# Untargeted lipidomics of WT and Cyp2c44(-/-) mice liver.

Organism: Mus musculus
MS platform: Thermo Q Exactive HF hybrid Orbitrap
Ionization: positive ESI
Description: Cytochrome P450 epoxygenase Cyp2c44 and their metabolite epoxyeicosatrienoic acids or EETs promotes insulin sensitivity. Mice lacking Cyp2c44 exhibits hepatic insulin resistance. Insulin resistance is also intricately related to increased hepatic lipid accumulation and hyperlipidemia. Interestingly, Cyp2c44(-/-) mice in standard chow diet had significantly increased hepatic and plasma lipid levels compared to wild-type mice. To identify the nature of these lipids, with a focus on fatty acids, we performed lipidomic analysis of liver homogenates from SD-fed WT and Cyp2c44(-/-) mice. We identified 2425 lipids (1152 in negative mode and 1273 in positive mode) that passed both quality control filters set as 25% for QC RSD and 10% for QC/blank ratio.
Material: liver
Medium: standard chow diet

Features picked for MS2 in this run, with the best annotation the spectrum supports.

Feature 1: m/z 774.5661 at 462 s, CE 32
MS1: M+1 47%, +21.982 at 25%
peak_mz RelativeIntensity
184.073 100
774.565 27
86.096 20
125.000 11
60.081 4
Ion formula C42H81NO9P+; adduct and structure open. Class: Glycerophospholipids.
Peak assignments: 774.565: precursor; 184.073: C5H15NO4P+; 125.000: C2H6O4P+; 86.096: C5H12N+; 60.081: C3H10N+

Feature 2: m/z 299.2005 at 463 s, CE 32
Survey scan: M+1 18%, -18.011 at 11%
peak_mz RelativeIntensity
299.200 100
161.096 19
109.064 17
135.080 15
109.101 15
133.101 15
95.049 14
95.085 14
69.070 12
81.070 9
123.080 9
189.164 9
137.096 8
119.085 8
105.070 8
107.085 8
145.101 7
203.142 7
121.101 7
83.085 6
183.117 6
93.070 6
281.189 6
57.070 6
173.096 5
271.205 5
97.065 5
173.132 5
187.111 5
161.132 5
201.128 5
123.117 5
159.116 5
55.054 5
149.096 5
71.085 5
Ion formula C20H27O2+; adduct and structure open.
Peak assignments: 299.200: precursor; 281.189: C20H25O+ loss of H2O; 271.205: C19H27O+ loss of CO; 203.142: C14H19O+ loss of C6H8O; 201.128: C14H17O+ loss of C6H10O; 189.164: C14H21+; 187.111: C13H15O+; 183.117: C14H15+; 173.132: C13H17+; 173.096: C12H13O+; 161.132: C12H17+; 161.096: C11H13O+; 159.116: C12H15+; 149.096: C10H13O+; 145.101: C11H13+; 137.096: C9H13O+; 135.080: C9H11O+; 133.101: C10H13+; 119.085: C9H11+; 109.101: C8H13+; 109.064: C7H9O+; 107.085: C8H11+; 105.070: C8H9+; 97.065: C6H9O+; 95.085: C7H11+; 95.049: C6H7O+; 93.070: C7H9+; 83.085: C6H11+; 81.070: C6H9+; 71.085: C5H11+; 69.070: C5H9+; 57.070: C4H9+; 55.054: C4H7+

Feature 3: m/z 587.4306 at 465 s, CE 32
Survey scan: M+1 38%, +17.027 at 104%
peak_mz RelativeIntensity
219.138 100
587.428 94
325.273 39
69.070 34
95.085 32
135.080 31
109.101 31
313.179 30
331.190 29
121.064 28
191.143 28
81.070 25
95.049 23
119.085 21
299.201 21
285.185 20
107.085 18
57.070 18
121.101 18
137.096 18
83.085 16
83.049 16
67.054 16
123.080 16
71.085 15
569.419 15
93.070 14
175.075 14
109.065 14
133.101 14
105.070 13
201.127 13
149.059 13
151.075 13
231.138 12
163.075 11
Ion formula probably C36H59O6+.
Peak assignments: 587.428: precursor; 569.419: C36H57O5+ loss of H2O; 331.190: C20H27O4+; 325.273: C20H37O3+; 313.179: C20H25O3+; 299.201: C20H27O2+; 285.185: C19H25O2+; 231.138: C15H19O2+; 219.138: C14H19O2+; 201.127: C14H17O+; 191.143: C13H19O+; 175.075: C11H11O2+; 163.075: C10H11O2+; 151.075: C9H11O2+; 149.059: C9H9O2+; 137.096: C9H13O+; 135.080: C9H11O+; 133.101: C10H13+; 121.064: C8H9O+; 119.085: C9H11+; 109.101: C8H13+; 109.065: C7H9O+; 107.085: C8H11+; 105.070: C8H9+; 95.085: C7H11+; 95.049: C6H7O+; 93.070: C7H9+; 83.085: C6H11+; 83.049: C5H7O+; 81.070: C6H9+; 71.085: C5H11+; 69.070: C5H9+; 67.054: C5H7+; 57.070: C4H9+

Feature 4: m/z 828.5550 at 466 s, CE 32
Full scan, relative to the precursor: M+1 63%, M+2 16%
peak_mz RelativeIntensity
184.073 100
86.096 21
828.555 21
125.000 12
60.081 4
PC 40:9, C48H78NO8P, [M+H]+; phosphatidylcholine by its class-specific fragments.
Peak assignments: 828.555: precursor; 184.073: C5H15NO4P+; 125.000: C2H6O4P+; 86.096: C5H12N+; 60.081: C3H10N+

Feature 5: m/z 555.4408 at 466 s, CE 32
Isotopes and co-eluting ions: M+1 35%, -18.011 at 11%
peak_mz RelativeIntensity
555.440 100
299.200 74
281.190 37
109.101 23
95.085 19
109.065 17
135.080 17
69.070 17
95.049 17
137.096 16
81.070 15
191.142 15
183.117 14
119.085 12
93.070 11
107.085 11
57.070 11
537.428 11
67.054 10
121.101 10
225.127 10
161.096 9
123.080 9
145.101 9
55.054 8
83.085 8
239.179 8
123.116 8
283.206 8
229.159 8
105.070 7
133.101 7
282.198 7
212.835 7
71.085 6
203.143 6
Ion formula C36H59O4+; adduct and structure open.
Peak assignments: 555.440: precursor; 537.428: C36H57O3+ loss of H2O; 299.200: C20H27O2+; 283.206: C20H27O+; 281.190: C20H25O+; 239.179: C18H23+; 229.159: C16H21O+; 225.127: C16H17O+; 203.143: C14H19O+; 191.142: C13H19O+; 183.117: C14H15+; 161.096: C11H13O+; 145.101: C11H13+; 137.096: C9H13O+; 135.080: C9H11O+; 133.101: C10H13+; 119.085: C9H11+; 109.101: C8H13+; 109.065: C7H9O+; 107.085: C8H11+; 105.070: C8H9+; 95.085: C7H11+; 95.049: C6H7O+; 93.070: C7H9+; 83.085: C6H11+; 81.070: C6H9+; 71.085: C5H11+; 69.070: C5H9+; 67.054: C5H7+; 57.070: C4H9+; 55.054: C4H7+

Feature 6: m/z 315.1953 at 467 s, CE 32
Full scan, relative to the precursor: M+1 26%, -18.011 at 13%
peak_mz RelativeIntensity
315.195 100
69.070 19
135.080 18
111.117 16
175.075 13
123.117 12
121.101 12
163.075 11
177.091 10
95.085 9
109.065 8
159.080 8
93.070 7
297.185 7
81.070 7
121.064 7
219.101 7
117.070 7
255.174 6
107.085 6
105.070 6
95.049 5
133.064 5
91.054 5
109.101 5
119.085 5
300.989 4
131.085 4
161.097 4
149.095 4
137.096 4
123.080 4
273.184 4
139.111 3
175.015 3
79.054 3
Ion formula C20H27O3+; adduct and structure open.
Peak assignments: 315.195: precursor; 297.185: C20H25O2+ loss of H2O; 273.184: C18H25O2+ loss of C2H2O; 255.174: C18H23O+ loss of C2H4O2; 219.101: C13H15O3+ loss of C7H12; 177.091: C11H13O2+; 175.075: C11H11O2+; 163.075: C10H11O2+; 161.097: C11H13O+; 159.080: C11H11O+; 149.095: C10H13O+; 139.111: C9H15O+; 137.096: C9H13O+; 135.080: C9H11O+; 133.064: C9H9O+; 131.085: C10H11+; 121.064: C8H9O+; 119.085: C9H11+; 117.070: C9H9+; 111.117: C8H15+; 109.101: C8H13+; 109.065: C7H9O+; 107.085: C8H11+; 105.070: C8H9+; 95.085: C7H11+; 95.049: C6H7O+; 93.070: C7H9+; 91.054: C7H7+; 81.070: C6H9+; 79.054: C6H7+; 69.070: C5H9+

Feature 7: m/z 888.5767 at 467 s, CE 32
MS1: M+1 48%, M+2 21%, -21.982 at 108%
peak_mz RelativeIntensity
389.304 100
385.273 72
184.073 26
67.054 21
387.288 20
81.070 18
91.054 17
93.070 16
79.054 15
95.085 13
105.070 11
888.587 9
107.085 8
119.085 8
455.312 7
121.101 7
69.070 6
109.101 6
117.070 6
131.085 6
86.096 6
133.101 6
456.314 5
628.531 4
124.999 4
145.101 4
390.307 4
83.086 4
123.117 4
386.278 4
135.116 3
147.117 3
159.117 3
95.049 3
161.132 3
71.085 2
Ion formula C50H83NO10P+; adduct and structure open. Class: Glycerophospholipids.
Peak assignments: 628.531: C40H70NO4+; 389.304: C25H41O3+; 387.288: C25H39O3+; 184.073: C5H15NO4P+; 133.101: C10H13+; 131.085: C10H11+; 124.999: C2H6O4P+; 119.085: C9H11+; 117.070: C9H9+; 109.101: C8H13+; 107.085: C8H11+; 105.070: C8H9+; 95.085: C7H11+; 93.070: C7H9+; 91.054: C7H7+; 86.096: C5H12N+; 81.070: C6H9+; 79.054: C6H7+; 69.070: C5H9+; 67.054: C5H7+

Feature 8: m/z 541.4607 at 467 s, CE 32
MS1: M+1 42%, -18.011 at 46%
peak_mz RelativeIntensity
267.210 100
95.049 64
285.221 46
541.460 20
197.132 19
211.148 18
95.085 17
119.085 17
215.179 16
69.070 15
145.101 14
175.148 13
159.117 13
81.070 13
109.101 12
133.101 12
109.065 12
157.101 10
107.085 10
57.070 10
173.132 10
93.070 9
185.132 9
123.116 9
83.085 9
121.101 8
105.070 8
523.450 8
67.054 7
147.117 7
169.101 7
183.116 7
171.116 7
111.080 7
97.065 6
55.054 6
Ion formula C36H61O3+; adduct and structure open.
Peak assignments: 541.460: precursor; 523.450: C36H59O2+ loss of H2O; 285.221: C20H29O+; 267.210: C20H27+; 215.179: C16H23+; 211.148: C16H19+; 197.132: C15H17+; 185.132: C14H17+; 183.116: C14H15+; 175.148: C13H19+; 173.132: C13H17+; 171.116: C13H15+; 169.101: C13H13+; 159.117: C12H15+; 157.101: C12H13+; 147.117: C11H15+; 145.101: C11H13+; 133.101: C10H13+; 119.085: C9H11+; 111.080: C7H11O+; 109.101: C8H13+; 109.065: C7H9O+; 107.085: C8H11+; 105.070: C8H9+; 97.065: C6H9O+; 95.085: C7H11+; 95.049: C6H7O+; 93.070: C7H9+; 83.085: C6H11+; 81.070: C6H9+; 69.070: C5H9+; 67.054: C5H7+; 57.070: C4H9+; 55.054: C4H7+
Ranked candidates for C36H60O3 [M+H]+: CCCCCCCCCCCCCCCC(=O)OCC=C(C)C=CC=C(C)C=CC12OC1(C)CCCC2(C)C 0.16; other 0.84

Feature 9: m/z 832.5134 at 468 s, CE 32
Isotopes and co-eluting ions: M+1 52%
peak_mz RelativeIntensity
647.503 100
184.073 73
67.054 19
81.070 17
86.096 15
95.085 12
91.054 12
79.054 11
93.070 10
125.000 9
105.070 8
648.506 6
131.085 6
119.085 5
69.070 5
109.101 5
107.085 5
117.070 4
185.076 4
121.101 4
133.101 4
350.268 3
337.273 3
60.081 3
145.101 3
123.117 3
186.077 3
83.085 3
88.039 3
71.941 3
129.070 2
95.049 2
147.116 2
PS 40:8, C46H74NO10P, [M+H]+; phosphatidylserine by its class-specific fragments. Sum composition; the individual chains are not resolved.
Peak assignments: 131.085: C10H11+; 119.085: C9H11+; 117.070: C9H9+; 109.101: C8H13+; 107.085: C8H11+; 105.070: C8H9+; 95.085: C7H11+; 93.070: C7H9+; 91.054: C7H7+; 81.070: C6H9+; 79.054: C6H7+; 69.070: C5H9+; 67.054: C5H7+

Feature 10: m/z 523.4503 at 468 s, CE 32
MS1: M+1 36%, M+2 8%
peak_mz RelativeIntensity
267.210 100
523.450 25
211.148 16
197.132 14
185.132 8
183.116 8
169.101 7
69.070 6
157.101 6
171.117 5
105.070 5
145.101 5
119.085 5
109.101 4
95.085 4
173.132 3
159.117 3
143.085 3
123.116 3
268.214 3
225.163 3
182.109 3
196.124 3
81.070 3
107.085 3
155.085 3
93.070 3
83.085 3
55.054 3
Ion formula C36H59O2+; adduct and structure open.
Peak assignments: 523.450: precursor; 267.210: C20H27+; 211.148: C16H19+; 197.132: C15H17+; 185.132: C14H17+; 183.116: C14H15+; 171.117: C13H15+; 169.101: C13H13+; 157.101: C12H13+; 145.101: C11H13+; 119.085: C9H11+; 105.070: C8H9+; 69.070: C5H9+
Ranked candidates: CCCCCCCCCCCCCCCC(=O)OCC=C(C)C=CC=C(C)C#CC1=C(C)CCCC1(C)C as [M+H]+ (in silico) 0.07; CCCCCCCCCCCCCCCC(=O)OCC=C(C)C(O)C#CC(C)=CCC1=C(C)CCCC1(C)C as [M+H-H2O]+ 0.03; other 0.90

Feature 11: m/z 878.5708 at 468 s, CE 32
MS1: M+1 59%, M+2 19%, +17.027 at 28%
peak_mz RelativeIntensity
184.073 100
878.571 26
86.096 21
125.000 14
Fragments are those of a phosphatidylcholine. Mass fits PC 44:12, C52H80NO8P, as [M+H]+.
Peak assignments: 878.571: precursor; 184.073: C5H15NO4P+; 125.000: C2H6O4P+; 86.096: C5H12N+

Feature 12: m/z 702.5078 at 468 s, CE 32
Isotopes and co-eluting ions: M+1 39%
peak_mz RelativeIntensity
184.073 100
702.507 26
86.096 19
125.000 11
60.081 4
Fragments are those of a phosphatidylcholine. Mass fits PC 30:2, C38H72NO8P, as [M+H]+. Only the total of carbons and double bonds is known.
Peak assignments: 702.507: precursor; 184.073: C5H15NO4P+; 125.000: C2H6O4P+; 86.096: C5H12N+; 60.081: C3H10N+

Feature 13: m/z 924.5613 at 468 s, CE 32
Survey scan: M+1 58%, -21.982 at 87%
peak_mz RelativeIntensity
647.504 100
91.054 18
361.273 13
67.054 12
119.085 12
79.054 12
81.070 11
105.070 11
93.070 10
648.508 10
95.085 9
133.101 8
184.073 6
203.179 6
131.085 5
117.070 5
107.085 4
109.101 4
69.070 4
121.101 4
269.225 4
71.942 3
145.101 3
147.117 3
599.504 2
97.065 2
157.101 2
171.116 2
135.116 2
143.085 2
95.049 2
Ion formula C47H84NNaO13P+; adduct and structure open. This ion alone may not settle the call.
Peak assignments: 203.179: C15H23+; 133.101: C10H13+; 131.085: C10H11+; 119.085: C9H11+; 117.070: C9H9+; 109.101: C8H13+; 107.085: C8H11+; 105.070: C8H9+; 95.085: C7H11+; 93.070: C7H9+; 91.054: C7H7+; 81.070: C6H9+; 79.054: C6H7+; 69.070: C5H9+; 67.054: C5H7+

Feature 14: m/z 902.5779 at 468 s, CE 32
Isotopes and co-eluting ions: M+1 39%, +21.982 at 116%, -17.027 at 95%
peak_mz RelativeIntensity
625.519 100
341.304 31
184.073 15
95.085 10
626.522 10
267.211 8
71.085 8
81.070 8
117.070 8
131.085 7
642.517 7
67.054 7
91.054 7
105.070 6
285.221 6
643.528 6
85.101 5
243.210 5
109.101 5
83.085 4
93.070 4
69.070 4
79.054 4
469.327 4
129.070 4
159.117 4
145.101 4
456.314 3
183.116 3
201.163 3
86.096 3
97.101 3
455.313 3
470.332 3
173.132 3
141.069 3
Level 3: PI 38:5 | C47H81O13P | [M+NH4]+. Sum composition; the individual chains are not resolved.
Peak assignments: 643.528: C41H71O5+; 341.304: C21H41O3+; 285.221: C20H29O+; 267.211: C20H27+; 243.210: C18H27+; 131.085: C10H11+; 117.070: C9H9+; 109.101: C8H13+; 105.070: C8H9+; 95.085: C7H11+; 93.070: C7H9+; 91.054: C7H7+; 85.101: C6H13+; 83.085: C6H11+; 81.070: C6H9+; 71.085: C5H11+; 67.054: C5H7+

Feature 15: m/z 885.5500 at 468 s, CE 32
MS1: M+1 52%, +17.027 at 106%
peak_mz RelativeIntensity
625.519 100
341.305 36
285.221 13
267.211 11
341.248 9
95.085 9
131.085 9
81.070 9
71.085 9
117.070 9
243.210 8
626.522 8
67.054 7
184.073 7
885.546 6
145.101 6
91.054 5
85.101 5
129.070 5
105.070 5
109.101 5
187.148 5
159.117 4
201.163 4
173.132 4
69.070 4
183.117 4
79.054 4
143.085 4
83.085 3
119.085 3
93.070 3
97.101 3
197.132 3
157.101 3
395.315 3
Likely formula C47H81O13P ([M+H]+, ion C47H82O13P+). Class: Glycerophospholipids.
Peak assignments: 885.546: precursor; 341.305: C21H41O3+; 341.248: C23H33O2+; 285.221: C20H29O+; 267.211: C20H27+; 243.210: C18H27+; 187.148: C14H19+; 159.117: C12H15+; 145.101: C11H13+; 131.085: C10H11+; 129.070: C10H9+; 117.070: C9H9+; 109.101: C8H13+; 105.070: C8H9+; 95.085: C7H11+; 91.054: C7H7+; 85.101: C6H13+; 81.070: C6H9+; 71.085: C5H11+; 67.054: C5H7+

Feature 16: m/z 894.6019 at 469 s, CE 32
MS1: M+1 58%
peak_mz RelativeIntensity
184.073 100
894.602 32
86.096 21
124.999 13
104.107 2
Level 4: C53H85NO8P+.
Peak assignments: 894.602: precursor; 184.073: C5H15NO4P+; 124.999: C2H6O4P+; 86.096: C5H12N+

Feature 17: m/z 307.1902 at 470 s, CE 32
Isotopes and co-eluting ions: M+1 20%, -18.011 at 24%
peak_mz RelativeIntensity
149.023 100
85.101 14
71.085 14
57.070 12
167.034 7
Likely formula C18H26O4 ([M+H]+, ion C18H27O4+). Class: Benzene and substituted derivatives.
Peak assignments: 167.034: C8H7O4+; 149.023: C8H5O3+; 85.101: C6H13+; 71.085: C5H11+; 57.070: C4H9+
Ranked candidates for C18H26O4 [M+H]+: Monoisodecyl phthalate, CC(C)CCCCCCCOC(=O)c1ccccc1C(=O)O 0.11; other 0.89

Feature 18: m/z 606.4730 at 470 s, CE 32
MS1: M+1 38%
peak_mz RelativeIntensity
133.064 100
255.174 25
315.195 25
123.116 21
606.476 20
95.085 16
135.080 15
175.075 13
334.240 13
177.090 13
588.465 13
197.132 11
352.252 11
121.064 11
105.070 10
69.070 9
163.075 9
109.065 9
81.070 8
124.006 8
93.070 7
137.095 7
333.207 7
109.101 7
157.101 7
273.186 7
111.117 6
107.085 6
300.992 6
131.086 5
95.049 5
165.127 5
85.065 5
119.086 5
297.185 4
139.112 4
Likely formula C36H60O6 ([M+NH4]+, ion C36H64NO6+).
Peak assignments: 606.476: precursor; 588.465: C36H62NO5+ loss of H2O; 333.207: C20H29O4+; 315.195: C20H27O3+; 297.185: C20H25O2+; 273.186: C18H25O2+; 255.174: C18H23O+; 197.132: C15H17+; 177.090: C11H13O2+; 175.075: C11H11O2+; 165.127: C11H17O+; 163.075: C10H11O2+; 157.101: C12H13+; 139.112: C9H15O+; 137.095: C9H13O+; 135.080: C9H11O+; 133.064: C9H9O+; 131.086: C10H11+; 121.064: C8H9O+; 119.086: C9H11+; 111.117: C8H15+; 109.101: C8H13+; 109.065: C7H9O+; 107.085: C8H11+; 105.070: C8H9+; 95.085: C7H11+; 95.049: C6H7O+; 93.070: C7H9+; 85.065: C5H9O+; 81.070: C6H9+; 69.070: C5H9+
